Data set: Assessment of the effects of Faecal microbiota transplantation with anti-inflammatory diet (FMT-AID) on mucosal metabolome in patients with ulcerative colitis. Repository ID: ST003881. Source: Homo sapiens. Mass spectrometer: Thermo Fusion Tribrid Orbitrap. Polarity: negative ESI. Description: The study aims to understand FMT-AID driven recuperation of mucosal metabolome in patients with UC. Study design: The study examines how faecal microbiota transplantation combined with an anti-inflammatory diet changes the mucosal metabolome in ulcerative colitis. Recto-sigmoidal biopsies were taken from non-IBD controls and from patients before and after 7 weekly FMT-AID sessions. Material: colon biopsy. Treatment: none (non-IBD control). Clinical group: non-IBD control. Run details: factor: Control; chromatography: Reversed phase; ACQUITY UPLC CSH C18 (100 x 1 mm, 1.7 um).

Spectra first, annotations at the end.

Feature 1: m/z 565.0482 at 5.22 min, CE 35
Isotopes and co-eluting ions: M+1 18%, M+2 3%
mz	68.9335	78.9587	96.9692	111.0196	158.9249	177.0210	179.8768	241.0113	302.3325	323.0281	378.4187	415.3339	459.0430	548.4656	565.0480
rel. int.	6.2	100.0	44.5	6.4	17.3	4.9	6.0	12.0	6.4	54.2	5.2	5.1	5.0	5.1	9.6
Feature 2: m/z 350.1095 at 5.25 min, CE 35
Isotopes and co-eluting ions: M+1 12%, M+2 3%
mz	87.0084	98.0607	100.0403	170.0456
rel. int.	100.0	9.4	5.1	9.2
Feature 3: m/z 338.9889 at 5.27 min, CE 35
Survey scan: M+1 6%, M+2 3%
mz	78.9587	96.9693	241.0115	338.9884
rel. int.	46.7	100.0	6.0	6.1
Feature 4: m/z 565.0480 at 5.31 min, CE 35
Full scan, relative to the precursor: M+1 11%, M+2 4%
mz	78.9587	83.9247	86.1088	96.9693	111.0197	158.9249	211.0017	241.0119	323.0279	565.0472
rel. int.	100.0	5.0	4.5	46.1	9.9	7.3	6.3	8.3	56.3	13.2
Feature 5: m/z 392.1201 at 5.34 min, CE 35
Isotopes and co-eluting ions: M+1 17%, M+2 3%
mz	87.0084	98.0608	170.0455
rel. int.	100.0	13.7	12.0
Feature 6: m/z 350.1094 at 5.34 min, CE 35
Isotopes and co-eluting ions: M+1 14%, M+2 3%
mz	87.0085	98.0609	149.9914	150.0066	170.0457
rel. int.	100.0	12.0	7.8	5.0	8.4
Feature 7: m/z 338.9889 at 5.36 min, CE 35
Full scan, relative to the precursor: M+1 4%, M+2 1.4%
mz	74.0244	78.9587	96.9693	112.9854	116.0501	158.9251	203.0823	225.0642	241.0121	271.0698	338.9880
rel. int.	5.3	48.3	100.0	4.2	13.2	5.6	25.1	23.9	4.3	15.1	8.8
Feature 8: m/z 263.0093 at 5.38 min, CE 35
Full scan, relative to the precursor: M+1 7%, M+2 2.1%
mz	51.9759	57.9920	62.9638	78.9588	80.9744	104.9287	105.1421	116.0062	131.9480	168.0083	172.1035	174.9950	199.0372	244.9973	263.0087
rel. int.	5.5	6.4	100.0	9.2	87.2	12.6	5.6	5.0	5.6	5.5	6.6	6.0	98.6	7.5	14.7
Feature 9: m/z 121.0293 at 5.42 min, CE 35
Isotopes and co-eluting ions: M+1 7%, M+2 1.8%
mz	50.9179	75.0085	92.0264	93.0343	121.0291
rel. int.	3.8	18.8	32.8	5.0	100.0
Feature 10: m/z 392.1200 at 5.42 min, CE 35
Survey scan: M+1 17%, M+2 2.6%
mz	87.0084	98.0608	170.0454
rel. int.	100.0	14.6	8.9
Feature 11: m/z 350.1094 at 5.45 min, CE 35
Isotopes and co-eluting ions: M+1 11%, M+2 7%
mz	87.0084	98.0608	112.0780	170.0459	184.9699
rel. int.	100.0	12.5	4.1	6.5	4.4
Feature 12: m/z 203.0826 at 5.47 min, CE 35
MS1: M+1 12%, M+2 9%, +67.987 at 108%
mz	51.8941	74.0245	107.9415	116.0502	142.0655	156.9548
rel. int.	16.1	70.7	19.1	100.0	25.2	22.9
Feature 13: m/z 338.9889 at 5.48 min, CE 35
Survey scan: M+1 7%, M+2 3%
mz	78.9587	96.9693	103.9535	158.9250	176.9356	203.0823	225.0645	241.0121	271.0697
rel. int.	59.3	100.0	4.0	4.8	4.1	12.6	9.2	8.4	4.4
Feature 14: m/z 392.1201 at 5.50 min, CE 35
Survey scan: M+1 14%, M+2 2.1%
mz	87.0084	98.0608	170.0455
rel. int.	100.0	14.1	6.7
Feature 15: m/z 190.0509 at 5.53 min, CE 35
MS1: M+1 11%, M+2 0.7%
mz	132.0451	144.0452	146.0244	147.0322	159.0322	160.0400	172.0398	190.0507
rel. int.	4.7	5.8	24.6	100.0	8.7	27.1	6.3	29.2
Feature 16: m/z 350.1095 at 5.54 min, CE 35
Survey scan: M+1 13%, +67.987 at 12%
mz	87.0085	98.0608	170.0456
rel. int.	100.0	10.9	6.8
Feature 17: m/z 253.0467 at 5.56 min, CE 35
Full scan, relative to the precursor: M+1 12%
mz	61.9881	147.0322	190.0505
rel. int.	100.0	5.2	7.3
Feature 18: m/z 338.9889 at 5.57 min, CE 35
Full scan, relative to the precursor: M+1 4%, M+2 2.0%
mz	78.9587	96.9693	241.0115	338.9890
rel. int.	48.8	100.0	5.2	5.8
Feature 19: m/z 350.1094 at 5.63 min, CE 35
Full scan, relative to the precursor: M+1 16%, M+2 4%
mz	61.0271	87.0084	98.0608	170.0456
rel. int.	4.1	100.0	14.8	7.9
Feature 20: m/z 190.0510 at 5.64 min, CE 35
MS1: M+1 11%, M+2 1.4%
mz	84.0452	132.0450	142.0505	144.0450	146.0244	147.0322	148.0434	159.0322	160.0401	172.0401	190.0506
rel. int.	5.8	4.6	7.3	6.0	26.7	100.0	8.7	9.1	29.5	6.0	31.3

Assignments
1 (565.0482): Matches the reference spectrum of Uridine diphosphate glucose. Formula C15H24N2O17P2, ion [M-H]-, structure O=c1nc(O)ccn1C1OC(COP(=O)(O)OP(=O)(O)OC2OC(CO)C(O)C(O)C2O)C(O)C1O. Stereochemistry is not determined. Class: Pyrimidine nucleotides.
Peak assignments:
m/z 78.9587 O3P-
m/z 96.9692 H2O4P-
m/z 111.0196 C4H3N2O2-
m/z 241.0113 C6H10O8P-
m/z 323.0281 C9H12N2O9P-
m/z 565.0480 C15H23N2O17P2- (precursor)
2 (350.1095): C13H20NO10-; most likely C13H21NO10 as [M-H]-. No structure assigned. Class: Organooxygen compounds.
Ranked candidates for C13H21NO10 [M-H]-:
N-Acetyl-9-O-acetylneuraminic acid, CC(=O)NC1C(O)CC(O)(C(=O)O)OC1C(O)C(O)COC(C)=O (0.47)
7-O-Acetyl-N-acetylneuraminic acid, CC(=O)NC1C(O)CC(O)(C(=O)O)OC1C(OC(C)=O)C(O)CO (0.10)
CC(=O)NC(C(O)CC(=O)C(=O)O)C(O)C(O)C(O)COC(C)=O (0.05)
CC(=O)NC1C(O)CC(O)(C(=O)O)OC1C(O)C(CO)OC(C)=O (0.04)
CC(=O)NC1C(OC(C)=O)CC(O)(C(=O)O)OC1C(O)C(O)CO (0.03)
something else (0.31)
Peak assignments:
m/z 87.0084 C3H3O3-
m/z 98.0607 C5H8NO-
m/z 100.0403 C4H6NO2-
m/z 170.0456 C7H8NO4-
3 (338.9889): C6H13O12P2-; most likely C6H14O12P2 as [M-H]-. No structure assigned. Class: Organooxygen compounds. (p = 0.98).
Ranked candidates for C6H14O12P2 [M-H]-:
Fosfructose, O=P(O)(O)OCC1OC(O)(COP(=O)(O)O)C(O)C1O (0.30)
1,6-di-O-phosphono-fructose, O=C(COP(=O)(O)O)C(O)C(O)C(O)COP(=O)(O)O (0.14)
Fructose 2,6-bisphosphate, O=P(O)(O)OCC1OC(CO)(OP(=O)(O)O)C(O)C1O (0.13)
something else (0.43)
Peak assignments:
m/z 78.9587 O3P-
m/z 96.9693 H2O4P-
m/z 241.0115 C6H10O8P- (H3PO4 lost)
m/z 338.9884 C6H13O12P2- (precursor)
4 (565.0480): [M-H]-, C15H24N2O17P2, O=c1nc(O)ccn1C1OC(COP(=O)(O)OP(=O)(O)OC2OC(CO)C(O)C(O)C2O)C(O)C1O, Uridine diphosphate glucose [level 2] Isomers are not excluded. Belongs to Nucleosides, nucleotides, and analogues > Pyrimidine nucleotides.
Peak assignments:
m/z 78.9587 O3P-
m/z 96.9693 H2O4P-
m/z 111.0197 C4H3N2O2-
m/z 211.0017 C5H8O7P-
m/z 241.0119 C6H10O8P-
m/z 323.0279 C9H12N2O9P-
m/z 565.0472 C15H23N2O17P2- (precursor)
5 (392.1201): C15H22NO11-; most likely C15H23NO11 as [M-H]-. No structure assigned. Class: Organooxygen compounds. (p = 0.92).
Ranked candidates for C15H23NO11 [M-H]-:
CC(=O)NC1C(O)CC(O)(C(=O)O)OC1C(O)C(COC(C)=O)OC(C)=O (0.18)
CC(=O)NC1C(O)CC(O)(C(=O)O)OC1C(OC(C)=O)C(O)COC(C)=O (0.12)
CC(=O)NC(C(O)CC(=O)C(=O)O)C(O)C(OC(C)=O)C(O)COC(C)=O (0.03)
something else (0.67)
Peak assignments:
m/z 87.0084 C3H3O3-
m/z 98.0608 C5H8NO-
m/z 170.0455 C7H8NO4-
6 (350.1094): C13H20NO10-; most likely C13H21NO10 as [M-H]-. No structure assigned. Class: Organooxygen compounds. (p = 0.95).
Ranked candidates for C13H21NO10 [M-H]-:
N-Acetyl-9-O-acetylneuraminic acid, CC(=O)NC1C(O)CC(O)(C(=O)O)OC1C(O)C(O)COC(C)=O (0.49)
7-O-Acetyl-N-acetylneuraminic acid, CC(=O)NC1C(O)CC(O)(C(=O)O)OC1C(OC(C)=O)C(O)CO (0.14)
CC(=O)NC1C(O)CC(O)(C(=O)O)OC1C(O)C(CO)OC(C)=O (0.05)
CC(=O)NC1C(OC(C)=O)CC(O)(C(=O)O)OC1C(O)C(O)CO (0.04)
something else (0.28)
Peak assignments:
m/z 87.0085 C3H3O3-
m/z 98.0609 C5H8NO-
m/z 170.0457 C7H8NO4-
7 (338.9889): C6H13O12P2-; most likely C6H14O12P2 as [M-H]-. No structure assigned. Class: Organooxygen compounds. (p = 1.00).
Ranked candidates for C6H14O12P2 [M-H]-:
Fructose 2,6-bisphosphate, O=P(O)(O)OCC1OC(CO)(OP(=O)(O)O)C(O)C1O (0.30)
1,6-di-O-phosphono-fructose, O=C(COP(=O)(O)O)C(O)C(O)C(O)COP(=O)(O)O (0.18)
Fosfructose, O=P(O)(O)OCC1OC(O)(COP(=O)(O)O)C(O)C1O (0.15)
O=C(C(CO)OP(=O)(O)O)C(O)C(O)COP(=O)(O)O (0.07)
O=P(O)(O)OCC1OC(O)C(O)C(OP(=O)(O)O)C1O (0.06)
something else (0.24)
Peak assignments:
m/z 78.9587 O3P-
m/z 96.9693 H2O4P-
m/z 241.0121 C6H10O8P- (H3PO4 lost)
m/z 338.9880 C6H13O12P2- (precursor)
8 (263.0093): Best ion formula, uncertain: C5H13O8P2-. (p = 0.89).
Peak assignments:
m/z 78.9588 O3P-
m/z 80.9744 H2O3P-
m/z 244.9973 C5H11O7P2- (H2O lost)
m/z 263.0087 C5H13O8P2- (precursor)
9 (121.0293): Composition C7H5O2-; not identified further. Class: Organooxygen compounds. May be an in-source fragment.
Peak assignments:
m/z 92.0264 C6H4O-•
m/z 93.0343 C6H5O- (CO lost)
m/z 121.0291 C7H5O2- (precursor)
10 (392.1200): C15H22NO11-; most likely C15H23NO11 as [M-H]-. No structure assigned. Class: Organooxygen compounds. (p = 0.91).
Ranked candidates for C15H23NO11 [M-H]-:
CC(=O)NC1C(O)CC(O)(C(=O)O)OC1C(O)C(COC(C)=O)OC(C)=O (0.18)
CC(=O)NC1C(O)CC(O)(C(=O)O)OC1C(OC(C)=O)C(O)COC(C)=O (0.12)
CC(=O)NC(C(O)CC(=O)C(=O)O)C(O)C(OC(C)=O)C(O)COC(C)=O (0.03)
something else (0.67)
Peak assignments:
m/z 87.0084 C3H3O3-
m/z 98.0608 C5H8NO-
m/z 170.0454 C7H8NO4-
11 (350.1094): C13H20NO10-; most likely C13H21NO10 as [M-H]-. No structure assigned. Class: Organooxygen compounds.
Ranked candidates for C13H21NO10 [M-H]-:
N-Acetyl-9-O-acetylneuraminic acid, CC(=O)NC1C(O)CC(O)(C(=O)O)OC1C(O)C(O)COC(C)=O (0.47)
7-O-Acetyl-N-acetylneuraminic acid, CC(=O)NC1C(O)CC(O)(C(=O)O)OC1C(OC(C)=O)C(O)CO (0.10)
CC(=O)NC(C(O)CC(=O)C(=O)O)C(O)C(O)C(O)COC(C)=O (0.05)
CC(=O)NC1C(O)CC(O)(C(=O)O)OC1C(O)C(CO)OC(C)=O (0.04)
CC(=O)NC1C(OC(C)=O)CC(O)(C(=O)O)OC1C(O)C(O)CO (0.03)
something else (0.31)
Peak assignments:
m/z 87.0084 C3H3O3-
m/z 98.0608 C5H8NO-
m/z 170.0459 C7H8NO4-
12 (203.0826): Composition C11H11N2O2-; not identified further. (p = 1.00).
Peak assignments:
m/z 74.0245 C2H4NO2-
m/z 116.0502 C8H6N- (C3H5NO2 lost)
m/z 142.0655 C10H8N- (CH3NO2 lost)
13 (338.9889): C6H13O12P2-; most likely C6H14O12P2 as [M-H]-. No structure assigned. Class: Organooxygen compounds.
Ranked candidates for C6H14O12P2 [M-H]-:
Fructose 2,6-bisphosphate, O=P(O)(O)OCC1OC(CO)(OP(=O)(O)O)C(O)C1O (0.30)
1,6-di-O-phosphono-fructose, O=C(COP(=O)(O)O)C(O)C(O)C(O)COP(=O)(O)O (0.18)
Fosfructose, O=P(O)(O)OCC1OC(O)(COP(=O)(O)O)C(O)C1O (0.15)
O=C(C(CO)OP(=O)(O)O)C(O)C(O)COP(=O)(O)O (0.07)
O=P(O)(O)OCC1OC(O)C(O)C(OP(=O)(O)O)C1O (0.06)
something else (0.24)
Peak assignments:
m/z 78.9587 O3P-
m/z 96.9693 H2O4P-
m/z 241.0121 C6H10O8P- (H3PO4 lost)
14 (392.1201): C15H22NO11-; most likely C15H23NO11 as [M-H]-. No structure assigned. Class: Organooxygen compounds. (p = 0.92).
Ranked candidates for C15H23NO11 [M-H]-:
CC(=O)NC1C(O)CC(O)(C(=O)O)OC1C(O)C(COC(C)=O)OC(C)=O (0.18)
CC(=O)NC1C(O)CC(O)(C(=O)O)OC1C(OC(C)=O)C(O)COC(C)=O (0.12)
CC(=O)NC(C(O)CC(=O)C(=O)O)C(O)C(OC(C)=O)C(O)COC(C)=O (0.03)
something else (0.67)
Peak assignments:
m/z 87.0084 C3H3O3-
m/z 98.0608 C5H8NO-
m/z 170.0455 C7H8NO4-
15 (190.0509): Composition C10H8NO3-; not identified further. (p = 1.00).
Peak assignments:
m/z 132.0451 C8H6NO- (C2H2O2 lost)
m/z 144.0452 C9H6NO- (CH2O2 lost)
m/z 147.0322 C8H5NO2-•
m/z 160.0400 C9H6NO2- (CH2O lost)
m/z 172.0398 C10H6NO2- (H2O lost)
m/z 190.0507 C10H8NO3- (precursor)
16 (350.1095): C13H20NO10-; most likely C13H21NO10 as [M-H]-. No structure assigned. Class: Organooxygen compounds.
Ranked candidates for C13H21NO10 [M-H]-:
N-Acetyl-9-O-acetylneuraminic acid, CC(=O)NC1C(O)CC(O)(C(=O)O)OC1C(O)C(O)COC(C)=O (0.47)
7-O-Acetyl-N-acetylneuraminic acid, CC(=O)NC1C(O)CC(O)(C(=O)O)OC1C(OC(C)=O)C(O)CO (0.10)
CC(=O)NC(C(O)CC(=O)C(=O)O)C(O)C(O)C(O)COC(C)=O (0.05)
CC(=O)NC1C(O)CC(O)(C(=O)O)OC1C(O)C(CO)OC(C)=O (0.04)
CC(=O)NC1C(OC(C)=O)CC(O)(C(=O)O)OC1C(O)C(O)CO (0.03)
something else (0.31)
Peak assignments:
m/z 87.0085 C3H3O3-
m/z 98.0608 C5H8NO-
m/z 170.0456 C7H8NO4-
17 (253.0467): Composition C10H9N2O6-; not identified further. (p = 0.99)
18 (338.9889): C6H13O12P2-; most likely C6H14O12P2 as [M-H]-. No structure assigned. Class: Organooxygen compounds.
Ranked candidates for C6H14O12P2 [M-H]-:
Fosfructose, O=P(O)(O)OCC1OC(O)(COP(=O)(O)O)C(O)C1O (0.30)
1,6-di-O-phosphono-fructose, O=C(COP(=O)(O)O)C(O)C(O)C(O)COP(=O)(O)O (0.14)
Fructose 2,6-bisphosphate, O=P(O)(O)OCC1OC(CO)(OP(=O)(O)O)C(O)C1O (0.13)
something else (0.43)
Peak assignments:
m/z 78.9587 O3P-
m/z 96.9693 H2O4P-
m/z 241.0115 C6H10O8P- (H3PO4 lost)
m/z 338.9890 C6H13O12P2- (precursor)
19 (350.1094): C13H20NO10-; most likely C13H21NO10 as [M-H]-. No structure assigned. Class: Organooxygen compounds.
Ranked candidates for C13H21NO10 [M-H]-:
N-Acetyl-9-O-acetylneuraminic acid, CC(=O)NC1C(O)CC(O)(C(=O)O)OC1C(O)C(O)COC(C)=O (0.47)
7-O-Acetyl-N-acetylneuraminic acid, CC(=O)NC1C(O)CC(O)(C(=O)O)OC1C(OC(C)=O)C(O)CO (0.10)
CC(=O)NC(C(O)CC(=O)C(=O)O)C(O)C(O)C(O)COC(C)=O (0.05)
CC(=O)NC1C(O)CC(O)(C(=O)O)OC1C(O)C(CO)OC(C)=O (0.04)
CC(=O)NC1C(OC(C)=O)CC(O)(C(=O)O)OC1C(O)C(O)CO (0.03)
something else (0.31)
Peak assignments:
m/z 87.0084 C3H3O3-
m/z 98.0608 C5H8NO-
m/z 170.0456 C7H8NO4-
20 (190.0510): Composition C10H8NO3-; not identified further.
Peak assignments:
m/z 132.0450 C8H6NO- (C2H2O2 lost)
m/z 144.0450 C9H6NO- (CH2O2 lost)
m/z 147.0322 C8H5NO2-•
m/z 160.0401 C9H6NO2- (CH2O lost)
m/z 172.0401 C10H6NO2- (H2O lost)
m/z 190.0506 C10H8NO3- (precursor)
